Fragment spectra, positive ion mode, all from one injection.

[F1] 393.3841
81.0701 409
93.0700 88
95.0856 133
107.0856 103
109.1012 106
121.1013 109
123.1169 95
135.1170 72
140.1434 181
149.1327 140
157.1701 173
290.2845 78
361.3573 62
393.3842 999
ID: C25H49N2O+; most likely C25H48N2O as [M+H]+. No structure assigned. Likely class: Prenol lipids. Retention 6.9 min.
Assigned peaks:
393.3842: C25H49N2O+ (precursor)
361.3573: C24H45N2+ loss of CH4O
290.2845: C20H36N+
157.1701: C9H21N2+
149.1327: C11H17+
140.1434: C9H18N+
135.1170: C10H15+
123.1169: C9H15+
121.1013: C9H13+
109.1012: C8H13+
107.0856: C8H11+
95.0856: C7H11+
93.0700: C7H9+
81.0701: C6H9+

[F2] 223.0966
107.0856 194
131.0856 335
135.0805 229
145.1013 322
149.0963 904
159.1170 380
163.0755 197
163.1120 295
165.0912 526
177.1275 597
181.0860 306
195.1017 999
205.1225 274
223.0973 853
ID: The ion is C12H15O4+. Retention 6.8 min.
Assigned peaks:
223.0973: C12H15O4+ (precursor)
195.1017: C11H15O3+ loss of CO
181.0860: C10H13O3+ loss of C2H2O
165.0912: C10H13O2+ loss of C2H2O2
163.0755: C10H11O2+ loss of C2H4O2
149.0963: C10H13O+ loss of C2H2O3
145.1013: C11H13+ loss of CH2O4
135.0805: C9H11O+ loss of C3H4O3
131.0856: C10H11+ loss of C2H4O4
107.0856: C8H11+

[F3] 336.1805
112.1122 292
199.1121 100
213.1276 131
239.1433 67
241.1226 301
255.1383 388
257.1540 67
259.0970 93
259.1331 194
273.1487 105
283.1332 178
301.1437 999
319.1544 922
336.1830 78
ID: The ion is C18H26NO5+. Retention 6.9 min.
Assigned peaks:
336.1830: C18H26NO5+ (precursor)
319.1544: C18H23O5+ loss of NH3
301.1437: C18H21O4+ loss of H2O + NH3
283.1332: C18H19O3+ loss of 2 H2O + NH3
273.1487: C17H21O3+ loss of CH5NO2
259.1331: C16H19O3+ loss of C2H7NO2
259.0970: C15H15O4+ loss of C3H11NO
257.1540: C17H21O2+ loss of CH5NO3
255.1383: C17H19O2+ loss of CH7NO3
241.1226: C16H17O2+ loss of C2H9NO3
239.1433: C17H19O+ loss of CH7NO4
213.1276: C15H17O+
199.1121: C14H15O+

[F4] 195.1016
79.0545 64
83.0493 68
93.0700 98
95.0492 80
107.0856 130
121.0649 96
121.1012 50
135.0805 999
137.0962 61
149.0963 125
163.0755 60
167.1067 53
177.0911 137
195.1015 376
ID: The ion is C11H15O3+. Retention 6.8 min.
Assigned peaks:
195.1015: C11H15O3+ (precursor)
177.0911: C11H13O2+ loss of H2O
167.1067: C10H15O2+ loss of CO
163.0755: C10H11O2+ loss of CH4O
149.0963: C10H13O+ loss of CH2O2
137.0962: C9H13O+ loss of C2H2O2
135.0805: C9H11O+ loss of C2H4O2
121.1012: C9H13+ loss of C2H2O3
121.0649: C8H9O+ loss of C3H6O2
107.0856: C8H11+ loss of C3H4O3
95.0492: C6H7O+
93.0700: C7H9+
83.0493: C5H7O+
79.0545: C6H7+

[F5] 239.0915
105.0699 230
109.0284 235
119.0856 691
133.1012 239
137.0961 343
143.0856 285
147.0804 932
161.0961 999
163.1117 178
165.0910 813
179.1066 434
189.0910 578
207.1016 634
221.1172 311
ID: The ion is C12H15O5+. Retention 7.0 min.
Assigned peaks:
165.0910: C10H13O2+ loss of C2H2O3
161.0961: C11H13O+ loss of CH2O4
147.0804: C10H11O+ loss of C2H4O4
143.0856: C11H11+ loss of CH4O5
137.0961: C9H13O+
133.1012: C10H13+
119.0856: C9H11+
109.0284: C6H5O2+
105.0699: C8H9+

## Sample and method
Source given for the study: Ocean Environmental Samples
MS platform: Q Exactive
Study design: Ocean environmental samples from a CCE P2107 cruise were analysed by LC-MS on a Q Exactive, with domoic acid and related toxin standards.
Setting: ocean, CCE P2107 cruise
Method: Q Exactive
Project: 220420 CCEP2107JA EnvMetabOrbi
